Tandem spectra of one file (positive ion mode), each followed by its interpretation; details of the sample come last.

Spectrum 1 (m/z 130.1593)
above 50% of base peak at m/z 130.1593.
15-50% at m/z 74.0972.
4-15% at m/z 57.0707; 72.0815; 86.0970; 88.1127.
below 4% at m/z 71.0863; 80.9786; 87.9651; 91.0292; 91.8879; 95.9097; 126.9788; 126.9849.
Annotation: Ion formula C8H20N+; adduct and structure open. RT = 8.2 min.
Fragment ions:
- 130.1593 C8H20N+ (precursor)
- 88.1127 C5H14N+ loss of C3H6
- 86.0970 C5H12N+ loss of C3H8
- 74.0972 C4H12N+ loss of C4H8
- 72.0815 C4H10N+ loss of C4H10
- 71.0863 C5H11+ loss of C3H9N
- 57.0707 C4H9+ loss of C4H11N

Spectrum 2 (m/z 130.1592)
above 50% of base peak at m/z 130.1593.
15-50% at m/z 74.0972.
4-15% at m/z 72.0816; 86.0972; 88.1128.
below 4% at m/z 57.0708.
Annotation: Ion formula C8H20N+; adduct and structure open. Likely class: Organonitrogen compounds. RT = 8.0 min.
Fragment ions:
- 130.1593 C8H20N+ (precursor)
- 88.1128 C5H14N+ loss of C3H6
- 86.0972 C5H12N+ loss of C3H8
- 74.0972 C4H12N+ loss of C4H8
- 72.0816 C4H10N+ loss of C4H10
- 57.0708 C4H9+ loss of C4H11N

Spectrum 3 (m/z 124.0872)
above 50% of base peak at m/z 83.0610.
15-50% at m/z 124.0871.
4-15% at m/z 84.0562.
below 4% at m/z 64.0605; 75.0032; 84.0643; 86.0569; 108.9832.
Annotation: Ion formula C6H10N3+; adduct and structure open. RT = 7.2 min.
Fragment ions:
- 124.0871 C6H10N3+ (precursor)
- 84.0562 C3H6N3+ loss of C3H4
- 83.0610 C4H7N2+ loss of C2H3N

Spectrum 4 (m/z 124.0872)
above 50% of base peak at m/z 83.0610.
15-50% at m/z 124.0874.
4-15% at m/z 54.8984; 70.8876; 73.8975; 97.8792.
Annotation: Ion formula C6H10N3+; adduct and structure open. RT = 8.9 min.
Fragment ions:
- 124.0874 C6H10N3+ (precursor)
- 83.0610 C4H7N2+ loss of C2H3N

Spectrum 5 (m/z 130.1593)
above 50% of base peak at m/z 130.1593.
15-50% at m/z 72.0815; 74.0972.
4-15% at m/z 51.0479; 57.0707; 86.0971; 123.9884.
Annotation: Ion formula C8H20N+; adduct and structure open. Likely class: Organonitrogen compounds. RT = 9.9 min.
Fragment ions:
- 130.1593 C8H20N+ (precursor)
- 86.0971 C5H12N+ loss of C3H8
- 74.0972 C4H12N+ loss of C4H8
- 72.0815 C4H10N+ loss of C4H10
- 57.0707 C4H9+ loss of C4H11N

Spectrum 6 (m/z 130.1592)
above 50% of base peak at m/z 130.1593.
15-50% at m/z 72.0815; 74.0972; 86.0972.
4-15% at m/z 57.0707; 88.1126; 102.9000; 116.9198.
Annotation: Ion formula C8H20N+; adduct and structure open. Likely class: Organonitrogen compounds. RT = 8.4 min.
Fragment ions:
- 130.1593 C8H20N+ (precursor)
- 88.1126 C5H14N+ loss of C3H6
- 86.0972 C5H12N+ loss of C3H8
- 74.0972 C4H12N+ loss of C4H8
- 72.0815 C4H10N+ loss of C4H10
- 57.0707 C4H9+ loss of C4H11N

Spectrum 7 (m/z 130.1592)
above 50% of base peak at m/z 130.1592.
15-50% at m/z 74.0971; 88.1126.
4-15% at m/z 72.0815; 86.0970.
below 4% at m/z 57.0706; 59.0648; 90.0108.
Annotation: Ion formula C8H20N+; adduct and structure open. Likely class: Organonitrogen compounds. RT = 7.7 min.
Fragment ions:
- 130.1592 C8H20N+ (precursor)
- 88.1126 C5H14N+ loss of C3H6
- 86.0970 C5H12N+ loss of C3H8
- 74.0971 C4H12N+ loss of C4H8
- 72.0815 C4H10N+ loss of C4H10
- 57.0706 C4H9+ loss of C4H11N

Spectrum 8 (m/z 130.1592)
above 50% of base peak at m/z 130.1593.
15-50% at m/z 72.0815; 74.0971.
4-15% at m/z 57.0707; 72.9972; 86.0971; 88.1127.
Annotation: Ion formula C8H20N+; adduct and structure open. RT = 8.5 min.
Fragment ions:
- 130.1593 C8H20N+ (precursor)
- 88.1127 C5H14N+ loss of C3H6
- 86.0971 C5H12N+ loss of C3H8
- 74.0971 C4H12N+ loss of C4H8
- 72.0815 C4H10N+ loss of C4H10
- 57.0707 C4H9+ loss of C4H11N

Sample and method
Acquired on: Q Exactive
Study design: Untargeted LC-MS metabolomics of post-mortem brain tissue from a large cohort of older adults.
Run details: run type: blank
Study: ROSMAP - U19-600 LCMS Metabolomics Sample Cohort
